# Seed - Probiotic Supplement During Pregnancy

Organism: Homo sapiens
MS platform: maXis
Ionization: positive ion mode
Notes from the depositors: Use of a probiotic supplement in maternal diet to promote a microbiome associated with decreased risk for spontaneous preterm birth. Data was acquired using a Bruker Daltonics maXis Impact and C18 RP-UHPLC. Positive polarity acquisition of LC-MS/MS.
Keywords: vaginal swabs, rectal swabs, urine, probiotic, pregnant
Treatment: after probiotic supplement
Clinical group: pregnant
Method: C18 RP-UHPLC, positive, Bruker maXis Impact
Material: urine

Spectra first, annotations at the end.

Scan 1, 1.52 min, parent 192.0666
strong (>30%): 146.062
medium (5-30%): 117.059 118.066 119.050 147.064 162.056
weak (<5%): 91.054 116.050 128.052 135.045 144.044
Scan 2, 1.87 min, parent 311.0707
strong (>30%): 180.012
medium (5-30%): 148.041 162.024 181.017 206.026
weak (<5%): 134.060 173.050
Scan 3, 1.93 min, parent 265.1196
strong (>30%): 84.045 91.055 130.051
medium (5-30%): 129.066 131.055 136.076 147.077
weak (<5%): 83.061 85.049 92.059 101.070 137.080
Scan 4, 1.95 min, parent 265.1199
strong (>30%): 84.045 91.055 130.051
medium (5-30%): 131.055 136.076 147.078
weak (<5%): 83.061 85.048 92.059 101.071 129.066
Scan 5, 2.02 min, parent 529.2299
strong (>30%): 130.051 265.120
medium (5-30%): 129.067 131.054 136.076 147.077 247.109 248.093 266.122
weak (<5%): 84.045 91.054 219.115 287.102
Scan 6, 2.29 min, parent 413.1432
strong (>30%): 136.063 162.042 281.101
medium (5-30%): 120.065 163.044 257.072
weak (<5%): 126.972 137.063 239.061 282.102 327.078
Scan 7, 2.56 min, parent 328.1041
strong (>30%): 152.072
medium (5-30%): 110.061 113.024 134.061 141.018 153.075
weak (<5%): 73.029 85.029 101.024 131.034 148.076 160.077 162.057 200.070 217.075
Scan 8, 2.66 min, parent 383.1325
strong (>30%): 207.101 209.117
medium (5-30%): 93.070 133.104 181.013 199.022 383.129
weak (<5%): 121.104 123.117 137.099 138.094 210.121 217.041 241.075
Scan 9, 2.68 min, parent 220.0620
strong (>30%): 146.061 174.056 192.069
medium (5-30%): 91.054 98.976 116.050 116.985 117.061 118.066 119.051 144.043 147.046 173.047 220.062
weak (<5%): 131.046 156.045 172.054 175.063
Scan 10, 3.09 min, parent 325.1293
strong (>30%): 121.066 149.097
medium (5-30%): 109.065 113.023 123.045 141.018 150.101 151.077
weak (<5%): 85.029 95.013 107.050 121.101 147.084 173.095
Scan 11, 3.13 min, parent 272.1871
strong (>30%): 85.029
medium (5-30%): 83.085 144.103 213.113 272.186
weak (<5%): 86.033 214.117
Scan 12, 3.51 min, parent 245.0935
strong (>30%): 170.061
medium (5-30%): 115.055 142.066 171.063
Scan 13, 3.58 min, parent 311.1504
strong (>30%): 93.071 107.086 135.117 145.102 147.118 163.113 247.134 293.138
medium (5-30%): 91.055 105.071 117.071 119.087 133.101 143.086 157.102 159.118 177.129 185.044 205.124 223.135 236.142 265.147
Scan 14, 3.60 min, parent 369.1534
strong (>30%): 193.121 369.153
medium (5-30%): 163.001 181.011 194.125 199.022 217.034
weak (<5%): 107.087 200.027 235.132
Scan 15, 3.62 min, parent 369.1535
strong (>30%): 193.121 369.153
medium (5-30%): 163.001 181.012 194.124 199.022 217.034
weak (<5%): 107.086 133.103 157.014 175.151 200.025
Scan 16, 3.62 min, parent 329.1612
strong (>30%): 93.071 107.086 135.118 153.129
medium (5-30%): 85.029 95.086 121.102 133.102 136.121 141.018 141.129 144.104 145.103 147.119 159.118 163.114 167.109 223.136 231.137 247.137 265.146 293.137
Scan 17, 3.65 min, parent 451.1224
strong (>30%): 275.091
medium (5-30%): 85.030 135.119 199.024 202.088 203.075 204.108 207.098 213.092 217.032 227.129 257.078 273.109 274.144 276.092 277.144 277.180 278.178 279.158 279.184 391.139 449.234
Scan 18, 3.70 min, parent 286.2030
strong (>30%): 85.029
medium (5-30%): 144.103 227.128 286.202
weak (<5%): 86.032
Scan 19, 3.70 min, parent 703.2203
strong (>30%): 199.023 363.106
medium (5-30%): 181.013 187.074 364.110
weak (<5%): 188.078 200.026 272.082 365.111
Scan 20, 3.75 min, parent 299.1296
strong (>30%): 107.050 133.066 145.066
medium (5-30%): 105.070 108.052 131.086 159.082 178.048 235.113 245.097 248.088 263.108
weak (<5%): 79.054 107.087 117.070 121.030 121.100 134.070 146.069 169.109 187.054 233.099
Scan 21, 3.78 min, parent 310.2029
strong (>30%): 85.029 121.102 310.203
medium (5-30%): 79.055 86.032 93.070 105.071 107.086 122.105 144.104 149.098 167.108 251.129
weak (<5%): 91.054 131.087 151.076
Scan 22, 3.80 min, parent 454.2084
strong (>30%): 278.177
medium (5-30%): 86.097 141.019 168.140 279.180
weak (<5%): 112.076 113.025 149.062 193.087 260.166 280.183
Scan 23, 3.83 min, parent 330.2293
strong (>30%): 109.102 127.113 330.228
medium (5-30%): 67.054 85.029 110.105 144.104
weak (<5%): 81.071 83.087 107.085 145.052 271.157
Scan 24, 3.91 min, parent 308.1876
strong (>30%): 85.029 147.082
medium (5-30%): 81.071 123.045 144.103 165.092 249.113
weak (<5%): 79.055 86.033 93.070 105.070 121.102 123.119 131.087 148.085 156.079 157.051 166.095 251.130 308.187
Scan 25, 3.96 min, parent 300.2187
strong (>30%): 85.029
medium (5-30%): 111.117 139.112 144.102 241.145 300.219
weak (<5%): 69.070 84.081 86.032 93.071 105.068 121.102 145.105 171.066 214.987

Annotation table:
1 (192.0666): 5-hydroxyindole-3-acetic acid, C10H9NO3, [M+H]+, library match (level 2). SMILES C(C(=O)O)c1c[nH]c2ccc(O)cc12.
Peak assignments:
- m/z 91.054 C7H7+
- m/z 118.066 C8H8N+ (loss of C2H2O3)
- m/z 119.050 C8H7O+ (loss of C2H3NO2)
- m/z 146.062 C9H8NO+ (loss of CH2O2)
2 (311.0707): C13H15N2O5S+; most likely C13H14N2O5S as [M+H]+. No structure assigned. Likely class: Carboxylic acids and derivatives.
Peak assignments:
- m/z 148.041 C8H6NO2+
- m/z 162.024 C5H8NO3S+
- m/z 180.012 C8H6NO2S+
3 (265.1196): [M+H]+, C13H16N2O4, c1(CC(=O)NC(CCC(N)=O)C(=O)O)ccccc1, Phenylacetylglutamine [level 2] No standard was run, so an isomer is possible. Belongs to Organic acids and derivatives > Carboxylic acids and derivatives.
Peak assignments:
- m/z 83.061 C4H7N2+
- m/z 84.045 C4H6NO+
- m/z 91.055 C7H7+ benzyl/tropylium
- m/z 129.066 C5H9N2O2+
- m/z 130.051 C5H8NO3+ from *C(CCC(N)=O)C(=O)O
- m/z 136.076 C8H10NO+ from *NC(=O)Cc1ccccc1
- m/z 147.077 C5H11N2O3+ from *NC(CCC(N)=O)C(=O)O
4 (265.1199): Neutral formula C13H16N2O4 ([M+H]+); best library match Phenylacetylglutamine, SMILES c1cccc(CC(=O)NC(CCC(N)=O)C(=O)O)c1.
Peak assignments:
- m/z 83.061 C4H7N2+
- m/z 84.045 C4H6NO+
- m/z 91.055 C7H7+ benzyl/tropylium
- m/z 101.071 C4H9N2O+
- m/z 129.066 C5H9N2O2+
- m/z 130.051 C5H8NO3+ from *C(CCC(N)=O)C(=O)O
- m/z 136.076 C8H10NO+ from *NC(=O)Cc1ccccc1
- m/z 147.078 C5H11N2O3+ from *NC(CCC(N)=O)C(=O)O
5 (529.2299): Ion formula C26H33N4O8+; adduct and structure open. Likely class: Carboxylic acids and derivatives.
Candidates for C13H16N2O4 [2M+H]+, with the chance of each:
- 0.30 Phenylacetylglutamine, NC(=O)CCC(NC(=O)Cc1ccccc1)C(=O)O
- 0.70 none of these
Peak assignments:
- m/z 129.067 C5H9N2O2+
- m/z 130.051 C5H8NO3+
- m/z 136.076 C8H10NO+
- m/z 147.077 C5H11N2O3+
- m/z 247.109 C13H15N2O3+
- m/z 248.093 C13H14NO4+
- m/z 265.120 C13H17N2O4+
6 (413.1432): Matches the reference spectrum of N6-Threonylcarbamoyladenosine. Formula C15H20N6O8, ion [M+H]+, structure CC(O)C(NC(=O)Nc1ncnc2c1ncn2C1OC(CO)C(O)C1O)C(=O)O. Compound class: Purine nucleosides.
Peak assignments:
- m/z 136.063 C5H6N5+ protonated adenine
- m/z 162.042 C6H4N5O+
- m/z 281.101 C10H13N6O4+ from *n1cnc2c(NC(=O)NC(C(=O)O)C(C)O)ncnc21
7 (328.1041): Acetaminophen glucuronide, C14H17NO8, [M+H]+, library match (level 2). SMILES CC(=O)Nc1ccc(OC2OC(C(=O)O)C(O)C(O)C2O)cc1 Regioisomers cannot be ruled out by MS2. Class: Organic oxygen compounds / Organooxygen compounds.
Peak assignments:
- m/z 73.029 C3H5O2+
- m/z 85.029 C4H5O2+
- m/z 101.024 C4H5O3+
- m/z 110.061 C6H8NO+
- m/z 113.024 C5H5O3+
- m/z 141.018 C6H5O4+
- m/z 152.072 C8H10NO2+
8 (383.1325): C16H24NaO9+; most likely C16H24O9 as [M+Na]+. No structure assigned. Confidence 0.95.
Peak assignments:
- m/z 93.070 C7H9+
- m/z 123.117 C9H15+
- m/z 181.013 C6H6NaO5+
- m/z 199.022 C6H8NaO6+
- m/z 207.101 C10H16NaO3+
- m/z 209.117 C10H18NaO3+
9 (220.0620): C11H10NO4+; most likely C11H9NO4 as [M+H]+. No structure assigned. Confidence 0.98.
Candidates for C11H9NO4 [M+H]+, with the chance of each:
- 0.40 4-hydroxy-8-methoxyquinoline-2-carboxylic acid, COc1cccc2c(O)cc(C(=O)O)nc12
- 0.04 2-(8-hydroxy-4-oxo-1H-quinolin-2-yl)acetic acid, O=C(O)Cc1cc(=O)c2cccc(O)c2[nH]1
- 0.56 none of these
Peak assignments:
- m/z 91.054 C7H7+
- m/z 116.050 C8H6N+
- m/z 118.066 C8H8N+
- m/z 146.061 C9H8NO+ (loss of C2H2O3)
- m/z 156.045 C10H6NO+ (loss of CH2O2 + H2O)
- m/z 174.056 C10H8NO2+ (loss of CH2O2)
- m/z 220.062 precursor
10 (325.1293): Ion formula C16H21O7+; adduct and structure open. Likely class: Organooxygen compounds.
Peak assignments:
- m/z 109.065 C7H9O+
- m/z 121.066 C8H9O+
- m/z 123.045 C7H7O2+
- m/z 149.097 C10H13O+
- m/z 151.077 C9H11O2+
11 (272.1871): [M+H]+ of CAR 7:1, C14H25NO4 (rule-based lipid annotation).
Peak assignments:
- m/z 83.085 C6H11+
- m/z 85.029 C4H5O2+
- m/z 144.103 C7H14NO2+
- m/z 213.113 C11H17O4+ (loss of C3H9N)
- m/z 272.186 precursor
12 (245.0935): C13H13N2O3+; most likely C13H12N2O3 as [M+H]+. No structure assigned. Likely class: Carboxylic acids and derivatives.
Candidates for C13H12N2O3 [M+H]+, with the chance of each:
- 0.30 Indolyl-3-acryloylglycine, O=C(O)CNC(=O)C=Cc1c[nH]c2ccccc12
- 0.18 2-[3-(1H-indol-2-yl)prop-2-enoylamino]acetic acid, O=C(O)CNC(=O)C=Cc1cc2ccccc2[nH]1
- 0.52 none of these
Peak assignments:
- m/z 115.055 C9H7+
- m/z 142.066 C10H8N+
- m/z 170.061 C11H8NO+ (loss of C2H5NO2)
13 (311.1504): Ion formula C16H23O6+; adduct and structure open. Confidence 1.00.
Peak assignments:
- m/z 91.055 C7H7+
- m/z 93.071 C7H9+
- m/z 105.071 C8H9+
- m/z 107.086 C8H11+
- m/z 117.071 C9H9+
- m/z 133.101 C10H13+
- m/z 135.117 C10H15+
- m/z 143.086 C11H11+
- m/z 145.102 C11H13+
- m/z 147.118 C11H15+
- m/z 157.102 C12H13+
- m/z 159.118 C12H15+
- m/z 163.113 C11H15O+
- m/z 177.129 C12H17O+
- m/z 205.124 C13H17O2+
- m/z 223.135 C13H19O3+ (loss of C3H4O3)
- m/z 236.142 C14H20O3+•
- m/z 247.134 C15H19O3+ (loss of CH2O2 + H2O)
- m/z 293.138 C16H21O5+ (loss of H2O)
14 (369.1534): C16H26NaO8+; most likely C16H26O8 as [M+Na]+. No structure assigned.
Peak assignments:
- m/z 163.001 C6H4NaO4+
- m/z 181.011 C6H6NaO5+
- m/z 193.121 C10H18NaO2+
- m/z 199.022 C6H8NaO6+
- m/z 217.034 C6H10NaO7+
- m/z 369.153 precursor
15 (369.1535): C16H26NaO8+; most likely C16H26O8 as [M+Na]+. No structure assigned. Confidence 0.94.
Peak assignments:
- m/z 163.001 C6H4NaO4+
- m/z 181.012 C6H6NaO5+
- m/z 193.121 C10H18NaO2+
- m/z 199.022 C6H8NaO6+
- m/z 217.034 C6H10NaO7+
- m/z 369.153 precursor
16 (329.1612): Ion formula C16H25O7+; adduct and structure open.
Peak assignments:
- m/z 85.029 C4H5O2+
- m/z 93.071 C7H9+
- m/z 95.086 C7H11+
- m/z 107.086 C8H11+
- m/z 121.102 C9H13+
- m/z 133.102 C10H13+
- m/z 135.118 C10H15+
- m/z 141.018 C6H5O4+
- m/z 141.129 C9H17O+
- m/z 145.103 C11H13+
- m/z 153.129 C10H17O+
- m/z 159.118 C12H15+
- m/z 265.146 C15H21O4+ (loss of CH2O2 + H2O)
17 (451.1224): No confident match or formula.
18 (286.2030): acylcarnitine; CAR 8:1; C15H27NO4; [M+H]+.
Peak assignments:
- m/z 85.029 C4H5O2+
- m/z 144.103 C7H14NO2+
- m/z 227.128 C12H19O4+ (loss of C3H9N)
- m/z 286.202 precursor
19 (703.2203): Unassigned.
20 (299.1296): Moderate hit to Enterolactone, O=C1OCC(Cc2cccc(O)c2)C1Cc1cccc(O)c1; C18H18O4 as [M+H]+. The formula is firmer than the structure.
Peak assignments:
- m/z 105.070 C8H9+
- m/z 107.050 C7H7O+
- m/z 133.066 C9H9O+
- m/z 145.066 C10H9O+
- m/z 159.082 C11H11O+
- m/z 235.113 C17H15O+ (loss of CH2O2 + H2O)
- m/z 245.097 C18H13O+ (loss of 3 H2O)
- m/z 263.108 C18H15O2+ (loss of 2 H2O)
21 (310.2029): Lipid: CAR 10:3 (C17H27NO4, [M+H]+).
Peak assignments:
- m/z 79.055 C6H7+
- m/z 85.029 C4H5O2+
- m/z 93.070 C7H9+
- m/z 105.071 C8H9+
- m/z 107.086 C8H11+
- m/z 121.102 C9H13+
- m/z 144.104 C7H14NO2+
- m/z 167.108 C10H15O2+
- m/z 251.129 C14H19O4+ (loss of C3H9N)
- m/z 310.203 precursor
22 (454.2084): C22H32NO9+; most likely C22H31NO9 as [M+H]+. No structure assigned. Confidence 0.99.
Candidates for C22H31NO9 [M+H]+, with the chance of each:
- 0.12 O=C(O)C1OC(Oc2cc(CCCCC(=O)N3CCCCC3)ccc2O)C(O)C(O)C1O (in silico)
- 0.10 O=C(O)C1OC(Oc2ccc(CCCCC(=O)N3CCCCC3)cc2O)C(O)C(O)C1O (in silico)
- 0.78 none of these
Peak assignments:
- m/z 86.097 C5H12N+
- m/z 141.019 C6H5O4+
- m/z 168.140 C10H18NO+
- m/z 193.087 C11H13O3+
- m/z 278.177 C16H24NO3+
23 (330.2293): Ion formula C17H32NO5+; adduct and structure open. Confidence 1.00.
Peak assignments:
- m/z 67.054 C5H7+
- m/z 85.029 C4H5O2+
- m/z 109.102 C8H13+
- m/z 127.113 C8H15O+
- m/z 271.157 C14H23O5+ (loss of C3H9N)
- m/z 330.228 precursor
24 (308.1876): Ion formula C17H26NO4+; adduct and structure open. Confidence 1.00.
Peak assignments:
- m/z 81.071 C6H9+
- m/z 85.029 C4H5O2+
- m/z 123.045 C7H7O2+
- m/z 144.103 C7H14NO2+
- m/z 147.082 C10H11O+
- m/z 157.051 C7H9O4+
- m/z 165.092 C10H13O2+
- m/z 249.113 C14H17O4+ (loss of C3H9N)
- m/z 308.187 precursor
25 (300.2187): [M+H]+ of CAR 9:1, C16H29NO4 (rule-based lipid annotation). The chain is known only by its carbons and double bonds.
Peak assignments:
- m/z 69.070 C5H9+
- m/z 85.029 C4H5O2+
- m/z 111.117 C8H15+
- m/z 139.112 C9H15O+
- m/z 144.102 C7H14NO2+
- m/z 241.145 C13H21O4+ (loss of C3H9N)
- m/z 300.219 precursor
